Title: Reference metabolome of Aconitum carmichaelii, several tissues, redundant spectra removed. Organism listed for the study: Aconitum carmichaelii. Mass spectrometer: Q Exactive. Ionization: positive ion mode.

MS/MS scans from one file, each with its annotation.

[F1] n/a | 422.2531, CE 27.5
56.0503 5 C3H6N+
58.0659 6 C3H8N+
72.0814 3 C4H10N+
79.0547 2 C6H7+
91.0547 2 C7H7+
102.0917 1
108.0810 4 C7H10N+
117.0701 1 C9H9+
129.0698 1
141.0699 1
155.0852 2 C12H11+
167.0851 1 C13H11+
219.1170 2 C17H15+
344.1854 1
372.2169 3 C22H30NO4+
404.2424 37 C23H34NO5+
405.2436 4
422.2525 100 precursor
Call: Ion C23H36NO6+, likely [M+H]+ of C23H35NO6; structure open. Class: Prenol lipids. Confidence 1.00.

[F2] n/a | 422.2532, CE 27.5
56.0503 5 C3H6N+
58.0660 5 C3H8N+
72.0815 3 C4H10N+
79.0547 1 C6H7+
91.0546 2 C7H7+
102.0919 1
108.0811 3 C7H10N+
129.0700 1
143.0854 1
155.0851 1 C12H11+
167.0848 1
169.1009 1
181.1007 1
219.1165 1
372.2169 3 C22H30NO4+
404.2426 35 C23H34NO5+
405.2454 3
422.2528 100 precursor
Call: Ion C23H36NO6+, likely [M+H]+ of C23H35NO6; structure open. Confidence 1.00.

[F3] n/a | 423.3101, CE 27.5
55.0550 10 C4H7+
67.0549 28 C5H7+
69.0706 12 C5H9+
79.0547 10 C6H7+
81.0705 22 C6H9+
93.0705 14 C7H9+
95.0860 15 C7H11+
105.0701 9 C8H9+
107.0858 10 C8H11+
109.0652 16 C7H9O+
109.1015 13 C8H13+
119.0854 8 C9H11+
123.0805 45 C8H11O+
135.0803 9 C9H11O+
179.1429 55 C12H19O+
331.2626 39 C22H35O2+
349.2736 9 C22H37O3+
423.3109 100 precursor
Call: Ion C25H43O5+, likely [M+H]+ of C25H42O5; structure open. Confidence 0.82.
Structure candidates for C25H42O5 [M+H]+, most likely first: CCCCCc1oc(C=CCCCCCCCCC(=O)OCC(O)CO)c(C)c1C (in silico): 16% | not listed: 84%

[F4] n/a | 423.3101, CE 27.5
55.0551 9 C4H7+
67.0550 15 C5H7+
69.0706 13 C5H9+
79.0548 10 C6H7+
81.0704 17 C6H9+
93.0704 11 C7H9+
95.0859 16 C7H11+
107.0860 12 C8H11+
109.0651 13 C7H9O+
109.1013 9 C8H13+
119.0855 8 C9H11+
121.1013 9 C9H13+
123.0805 51 C8H11O+
135.0800 10 C9H11O+
179.1428 38 C12H19O+
331.2625 41 C22H35O2+
349.2731 8 C22H37O3+
423.3104 100 precursor
Call: Ion C25H43O5+, likely [M+H]+ of C25H42O5; structure open. Confidence 0.82.
Structure candidates for C25H42O5 [M+H]+, most likely first: CCCCCc1oc(C=CCCCCCCCCC(=O)OCC(O)CO)c(C)c1C (in silico): 16% | not listed: 84%

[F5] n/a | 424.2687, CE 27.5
58.0659 9 C3H8N+
72.0816 2 C4H10N+
91.0546 2 C7H7+
108.0810 3 C7H10N+
122.0966 3 C8H12N+
124.1122 2 C8H14N+
129.0697 2 C10H9+
131.0853 2 C10H11+
154.1225 9 C9H16NO+
169.1012 1 C13H13+
174.1276 1 C12H16N+
342.2061 4 C21H28NO3+
348.2157 2
356.2218 2 C22H30NO3+
374.2321 15 C22H32NO4+
392.2419 3 C22H34NO5+
406.2580 5 C23H36NO5+
424.2687 100 precursor
Call: Ion C23H38NO6+, likely [M+H]+ of C23H37NO6; structure open. Class: Prenol lipids. Confidence 0.98.

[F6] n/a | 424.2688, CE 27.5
56.0502 2 C3H6N+
58.0659 5 C3H8N+
72.0815 3 C4H10N+
91.0548 2 C7H7+
102.0916 2 C5H12NO+
108.0809 4 C7H10N+
122.0964 2 C8H12N+
124.1121 1 C8H14N+
129.0698 1 C10H9+
131.0854 1 C10H11+
143.0854 1 C11H11+
154.1225 5 C9H16NO+
155.0854 1 C12H11+
342.2051 4 C18H30O6+•
356.2209 2 C22H30NO3+
374.2322 7 C22H32NO4+
406.2579 18 C23H36NO5+
424.2686 100 precursor
Call: Ion formula C23H38NO6+; adduct and structure open. Confidence 1.00.

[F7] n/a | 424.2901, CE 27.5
58.0659 11 C3H8N+
67.0550 26 C5H7+
69.0705 11 C5H9+
70.0658 17 C4H8N+
81.0705 26 C6H9+
85.0289 33 C4H5O2+
93.0704 17 C7H9+
95.0859 35 C7H11+
97.0288 10 C5H5O2+
107.0857 12 C8H11+
109.1014 23 C8H13+
121.1012 10 C9H13+
135.1168 15 C10H15+
208.2059 30 C14H26N+
226.2163 54 C14H28NO+
244.2269 56 C14H30NO2+
262.2374 100 C14H32NO3+
374.2318 12
Call: Ion C20H42NO8+, likely [M+H]+ of C20H41NO8; structure open. Class: Fatty Acyls. Confidence 0.97.

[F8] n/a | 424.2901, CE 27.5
58.0659 11 C3H8N+
67.0550 26 C5H7+
69.0705 11 C5H9+
70.0658 17 C4H8N+
81.0705 26 C6H9+
85.0289 33 C4H5O2+
93.0704 17 C7H9+
95.0859 35 C7H11+
97.0288 10 C5H5O2+
107.0857 12 C8H11+
109.1014 23 C8H13+
121.1012 10 C9H13+
135.1168 15 C10H15+
208.2059 30 C14H26N+
226.2163 54 C14H28NO+
244.2269 56 C14H30NO2+
262.2374 100 C14H32NO3+
374.2318 12
Call: Ion C20H42NO8+, likely [M+H]+ of C20H41NO8; structure open. Class: Fatty Acyls. Confidence 0.97.

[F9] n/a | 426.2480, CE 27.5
58.0659 6 C3H8N+
72.0814 2 C4H10N+
84.0813 2 C5H10N+
86.0968 1 C5H12N+
91.0546 1 C7H7+
96.0811 1 C6H10N+
107.0494 6 C7H7O+
108.0810 4 C7H10N+
117.0700 1 C9H9+
143.0856 1 C11H11+
246.0530 1
358.1993 2
372.2173 1 C22H30NO4+
376.2118 1 C21H30NO5+
390.2274 2 C22H32NO5+
408.2372 19 C22H34NO6+
409.2423 2
426.2474 100 precursor
Call: Ion formula C22H36NO7+; adduct and structure open. Confidence 1.00.

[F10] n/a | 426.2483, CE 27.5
56.0502 1 C3H6N+
58.0660 4 C3H8N+
72.0815 1 C4H10N+
79.0548 1 C6H7+
84.0811 2 C5H10N+
91.0547 1 C7H7+
96.0811 2 C6H10N+
107.0494 7 C7H7O+
108.0810 3 C7H10N+
129.0695 1 C10H9+
131.0857 1 C10H11+
140.1069 1 C8H14NO+
358.2011 2 C21H28NO4+
376.2125 2 C21H30NO5+
390.2256 1
408.2377 18 C22H34NO6+
409.2420 2
426.2480 100 precursor
Call: Ion formula C22H36NO7+; adduct and structure open. Class: Prenol lipids. Confidence 1.00.

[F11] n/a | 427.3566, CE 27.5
55.0551 8 C4H7+
57.0706 6 C4H9+
67.0549 4 C5H7+
69.0706 28 C5H9+
81.0704 7 C6H9+
83.0861 10 C6H11+
95.0857 5 C7H11+
97.1015 4
109.1013 5 C8H13+
137.0962 8 C9H13O+
149.0960 9 C10H13O+
163.1117 7 C11H15O+
165.0909 100 C10H13O2+
177.0914 8 C11H13O2+
191.1069 7 C12H15O2+
203.1065 8 C13H15O2+
205.1227 10 C13H17O2+
427.3561 11 precursor
Call: Ion C29H47O2+, likely [M+H]+ of C29H46O2; structure open. Class: Prenol lipids. Confidence 0.84.
Structure candidates for C29H46O2 [M+H]+, most likely first: CC(C)=CCCC(C)=CCCC(C)CCCC1(C)CCc2c(C)c(O)c(C)c(C)c2O1: 49% | not listed: 51%

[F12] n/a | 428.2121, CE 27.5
57.0342 3
69.0342 9 C4H5O+
85.0289 8 C4H5O2+
87.0446 4
97.0287 7 C5H5O2+
99.0808 100 C6H11O+
115.0393 6 C5H7O3+
117.0911 18 C6H13O2+
121.0648 9 C8H9O+
133.0494 5 C5H9O4+
138.0912 3
267.1348 3
Call: Ion C17H34NO11+, likely [M+NH4]+ of C17H30O11; structure open. Class: Fatty Acyls. Confidence 0.99.
Structure candidates for C17H30O11 [M+NH4]+, most likely first: CCC(=O)CCCOC1OC(COC2OCC(O)(CO)C2O)C(O)C(O)C1O (in silico): 11% | not listed: 89%

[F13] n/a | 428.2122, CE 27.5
57.0342 14 C3H5O+
58.0657 2
69.0342 16 C4H5O+
73.0291 2
85.0289 12 C4H5O2+
87.0446 8 C4H7O2+
97.0286 12 C5H5O2+
99.0808 100 C6H11O+
115.0391 14 C5H7O3+
117.0911 47 C6H13O2+
133.0495 12 C5H9O4+
145.0492 4 C6H9O4+
180.0649 5 C9H10NO3+
Call: Ion C17H34NO11+, likely [M+NH4]+ of C17H30O11; structure open. Class: Fatty Acyls. Confidence 0.99.
Structure candidates for C17H30O11 [M+NH4]+, most likely first: CCC(=O)CCCOC1OC(COC2OCC(O)(CO)C2O)C(O)C(O)C1O (in silico): 11% | not listed: 89%

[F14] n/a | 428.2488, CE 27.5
57.0343 21 C3H5O+
61.0291 7 C2H5O2+
69.0342 51 C4H5O+
73.0290 21 C3H5O2+
81.0341 9 C5H5O+
85.0289 100 C4H5O2+
87.0445 26 C4H7O2+
91.0394 4
97.0288 47 C5H5O2+
99.0445 7 C5H7O2+
109.0285 5 C6H5O2+
115.0391 59 C5H7O3+
127.0388 26 C6H7O3+
133.0495 46 C5H9O4+
145.0495 43 C6H9O4+
150.0760 5 C5H12NO4+
163.0603 22 C6H11O5+
259.0800 4
Call: Ion C18H38NO10+, likely [M+NH4]+ of C18H34O10; structure open. Class: Fatty Acyls. Confidence 0.96.

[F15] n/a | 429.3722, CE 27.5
57.0706 17 C4H9+
71.0862 12 C5H11+
81.0704 8 C6H9+
85.1015 6 C6H13+
95.0858 7 C7H11+
107.0857 7 C8H11+
109.1014 5 C8H13+
135.0802 6 C9H11O+
137.0958 11 C9H13O+
149.0959 15 C10H13O+
163.1115 19 C11H15O+
165.0909 100 C10H13O2+
175.1115 6 C12H15O+
177.0908 11 C11H13O2+
191.1062 9 C12H15O2+
205.1220 10 C13H17O2+
219.1374 5 C14H19O2+
429.3719 31 precursor
Call: Ion formula C29H49O2+; adduct and structure open. Confidence 0.98.
Structure candidates for C29H48O2 [M+H]+, most likely first: Cc1c(C)c2c(c(C)c1O)CCC(C)(C=CCC(C)CCCC(C)CCCC(C)C)O2: 26% | not listed: 74%

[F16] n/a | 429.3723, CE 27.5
55.0551 11 C4H7+
67.0549 13 C5H7+
69.0706 15 C5H9+
81.0704 17 C6H9+
91.0546 13 C7H7+
93.0703 17 C7H9+
95.0860 29 C7H11+
105.0702 16 C8H9+
107.0858 15 C8H11+
109.1013 12 C8H13+
119.0855 12 C9H11+
121.1012 14 C9H13+
133.1011 16 C10H13+
157.1010 12 C12H13+
177.1274 13 C12H17O+
393.3506 14 C29H45+
411.3616 100 C29H47O+
429.3725 15 precursor
Call: Ion C29H49O2+, likely [M+H]+ of C29H48O2; structure open. Class: Steroids and steroid derivatives. Confidence 0.73.
Structure candidates for C29H48O2 [M+H]+, most likely first: 6alpha-hydroxystigmast-4-en-3-one, CCC(CCC(C)C1CCC2C3CC(O)C4=CC(=O)CCC4(C)C3CCC12C)C(C)C: 12% | CCC(CCC(C)C1CCC2C3C(=O)C=C4CC(O)CCC4(C)C3CCC12C)C(C)C: 8% | not listed: 80%

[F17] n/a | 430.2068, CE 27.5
61.0291 2
69.0342 4 C4H5O+
69.0706 5 C5H9+
81.0340 2
85.0289 19 C4H5O2+
91.0545 3
97.0288 7 C5H5O2+
97.0652 5 C6H9O+
123.0441 3
127.0389 3
137.0596 18 C8H9O2+
145.0499 4
165.0545 5 C9H9O3+
191.0701 25 C11H11O3+
215.1066 6 C14H15O2+
233.1170 100 C14H17O3+
234.1208 5
251.1272 4
Call: Ion C20H32NO9+, likely [M+NH4]+ of C20H28O9; structure open. Confidence 0.95.

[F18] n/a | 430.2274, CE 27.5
55.0185 3
57.0342 5 C3H5O+
61.0291 9 C2H5O2+
69.0342 15 C4H5O+
72.0814 3
73.0290 2
81.0341 7 C5H5O+
85.0289 100 C4H5O2+
86.0969 9
91.0393 6 C3H7O3+
97.0287 24 C5H5O2+
99.0444 5 C5H7O2+
109.0286 9 C6H5O2+
127.0389 25 C6H7O3+
145.0492 52 C6H9O4+
163.0599 20 C6H11O5+
207.0655 2
Call: Ion C17H36NO11+, likely [M+NH4]+ of C17H32O11; structure open. Confidence 0.92.
Structure candidates for C17H32O11 [M+NH4]+, most likely first: CCCCCOC1OC(CO)C(OC2OC(CO)C(O)C(O)C2O)C(O)C1O: 6% | CCCC(C)OC1OC(COC2OC(CO)C(O)C(O)C2O)C(O)C(O)C1O: 4% | Isopentyl gentiobioside, CC(C)CCOC1OC(COC2OC(CO)C(O)C(O)C2O)C(O)C(O)C1O: 3% | not listed: 87%

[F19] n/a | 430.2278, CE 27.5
55.0187 3
57.0343 5 C3H5O+
61.0291 9 C2H5O2+
69.0342 16 C4H5O+
73.0290 4 C3H5O2+
81.0341 7 C5H5O+
85.0289 100 C4H5O2+
86.0970 6
87.0446 3
91.0395 7 C3H7O3+
97.0288 21 C5H5O2+
99.0444 5 C5H7O2+
109.0285 7 C6H5O2+
127.0390 23 C6H7O3+
145.0493 52 C6H9O4+
163.0599 22 C6H11O5+
175.0390 4 C10H7O3+
207.0652 6 C11H11O4+
Call: Ion C17H36NO11+, likely [M+NH4]+ of C17H32O11; structure open. Class: Fatty Acyls. Confidence 0.91.
Structure candidates for C17H32O11 [M+NH4]+, most likely first: CCCCCOC1OC(CO)C(OC2OC(CO)C(O)C(O)C2O)C(O)C1O: 6% | CCCC(C)OC1OC(COC2OC(CO)C(O)C(O)C2O)C(O)C(O)C1O: 4% | Isopentyl gentiobioside, CC(C)CCOC1OC(COC2OC(CO)C(O)C(O)C2O)C(O)C(O)C1O: 3% | not listed: 87%

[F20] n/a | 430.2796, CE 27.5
67.0549 24 C5H7+
70.0658 28 C4H8N+
79.0548 44 C6H7+
81.0704 44 C6H9+
91.0546 58 C7H7+
93.0703 38 C7H9+
95.0858 30 C7H11+
105.0701 60 C8H9+
107.0857 19 C8H11+
117.0701 26 C9H9+
119.0855 24 C9H11+
131.0854 33 C10H11+
133.1011 27 C10H13+
145.1010 17 C11H13+
159.1168 19 C12H15+
232.2054 36 C16H26N+
250.2162 100 C16H28NO+
430.2767 16 precursor
Call: Best ion formula, uncertain: C22H40NO7+. Confidence 0.87.

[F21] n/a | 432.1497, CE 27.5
58.0659 4 C3H8N+
69.0343 5 C4H5O+
72.0815 5 C4H10N+
73.0290 4
85.0292 7 C4H5O2+
89.0603 13 C4H9O2+
97.0291 7 C5H5O2+
121.0651 4
133.0863 7 C6H13O3+
138.0551 8 C7H8NO2+
166.0498 74 C8H8NO3+
178.0499 9 C9H8NO3+
192.0659 10 C10H10NO3+
198.0763 5 C9H12NO4+
220.0598 16 C11H10NO4+
238.0706 100 C11H12NO5+
270.0974 14 C12H16NO6+
287.0544 5 C15H11O6+
Call: Ion formula C18H26NO11+; adduct and structure open. Confidence 0.97.

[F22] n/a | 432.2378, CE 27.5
79.0549 2
91.0546 5 C7H7+
93.0704 5 C7H9+
95.0496 4
103.0547 3
105.0338 12 C7H5O+
105.0702 4
121.0649 41 C8H9O+
129.0704 2
135.0443 2
166.1226 10 C10H16NO+
176.0708 3
262.1589 3
287.0548 7
326.1747 16 C20H24NO3+
414.2270 100 C24H32NO5+
415.2303 9
432.2411 96 precursor
Call: Best ion formula, uncertain: C24H34NO6+. Confidence 0.90.

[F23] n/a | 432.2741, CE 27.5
58.0659 6 C3H8N+
72.0814 5 C4H10N+
93.0704 2
98.0968 2
105.0702 3 C8H9+
110.0972 2 C7H12N+
121.0649 2 C8H9O+
122.0967 2
131.0858 2
155.0855 2
183.1163 2
294.2209 2 C21H28N+
326.2106 10 C21H28NO2+
354.2422 49 C23H32NO2+
355.2452 4
372.2527 18 C23H34NO3+
414.2641 5 C25H36NO4+
432.2740 100 precursor
Call: Ion C25H38NO5+, likely [M+H]+ of C25H37NO5; structure open. Confidence 0.92.
Structure candidates for C25H37NO5 [M+H]+, most likely first: CCN1CC2(C)CCC(O)C34C5CC6CCC(OC(C)=O)(C(CC23)C14)C5C6OC(C)=O (in silico): 8% | CCN1CC2(C)C=CC(O)C34C5CC6C(OC)CC(C5C6OC)C(C(OC(C)=O)C23)C14: 3% | CCN1CC2(C)CCC(OC(C)=O)C34C5CC6CCC(O)(C(CC23)C14)C5C6OC(C)=O (in silico): 3% | not listed: 86%

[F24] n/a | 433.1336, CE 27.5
69.0342 3
81.0341 3
85.0289 6 C4H5O2+
97.0288 4 C5H5O2+
99.0445 4
103.0393 4 C4H7O3+
109.0286 3
127.0389 100 C6H7O3+
128.0424 2
145.0494 3
356.2218 3
Call: Ion C18H25O12+, likely [M+H]+ of C18H24O12; structure open. Class: Saccharolipids. Confidence 0.97.
Structure candidates for C18H24O12 [M+H]+, most likely first: Licoagroside B, Cc1occc(=O)c1OC1OC(COC(=O)CC(C)(O)CC(=O)O)C(O)C(O)C1O: 30% | not listed: 70%

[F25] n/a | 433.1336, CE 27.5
69.0343 2
81.0341 3
85.0290 6 C4H5O2+
97.0288 4 C5H5O2+
99.0445 4 C5H7O2+
103.0393 4
109.0287 4
127.0390 100 C6H7O3+
145.0494 4
356.2217 4
Call: Ion C18H25O12+, likely [M+H]+ of C18H24O12; structure open. Class: Saccharolipids. Confidence 0.97.
Structure candidates for C18H24O12 [M+H]+, most likely first: Licoagroside B, Cc1occc(=O)c1OC1OC(COC(=O)CC(C)(O)CC(=O)O)C(O)C(O)C1O: 30% | not listed: 70%

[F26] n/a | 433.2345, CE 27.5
55.0550 19 C4H7+
67.0549 71 C5H7+
69.0706 20 C5H9+
79.0548 46 C6H7+
81.0704 70 C6H9+
91.0546 22 C7H7+
93.0703 53 C7H9+
95.0858 53 C7H11+
98.9845 100 H4O4P+
105.0702 18 C8H9+
107.0859 36 C8H11+
109.1014 26 C8H13+
119.0855 18 C9H11+
121.1013 31 C9H13+
135.1166 20 C10H15+
243.2119 17 C18H27+
261.2211 51 C18H29O+
335.2573 84 C21H35O3+
Call: Ion C21H38O7P+, likely [M+H]+ of C21H37O7P; structure open. Class: Glycerophospholipids. Confidence 0.92.

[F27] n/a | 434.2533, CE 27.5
58.0660 7 C3H8N+
72.0815 4 C4H10N+
98.0964 1
105.0702 2
110.0968 2
122.0962 1
127.0390 3 C6H7O3+
128.0420 1
155.0854 1
282.1848 2
310.2159 6 C21H28NO+
328.1905 8 C20H26NO3+
356.2216 49 C22H30NO3+
357.2246 4
374.2323 14 C22H32NO4+
375.2357 1
416.2427 6 C24H34NO5+
434.2535 100 precursor
Call: Ion C24H36NO6+, likely [M+H]+ of C24H35NO6; structure open. Confidence 0.99.

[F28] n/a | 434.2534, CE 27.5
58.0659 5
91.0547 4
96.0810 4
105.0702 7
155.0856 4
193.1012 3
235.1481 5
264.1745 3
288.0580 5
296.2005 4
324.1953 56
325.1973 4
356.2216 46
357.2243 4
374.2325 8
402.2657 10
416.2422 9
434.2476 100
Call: Unassigned.

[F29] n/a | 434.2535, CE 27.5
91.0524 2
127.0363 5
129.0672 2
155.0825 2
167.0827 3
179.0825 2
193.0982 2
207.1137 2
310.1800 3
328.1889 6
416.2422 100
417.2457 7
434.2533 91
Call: No annotation.
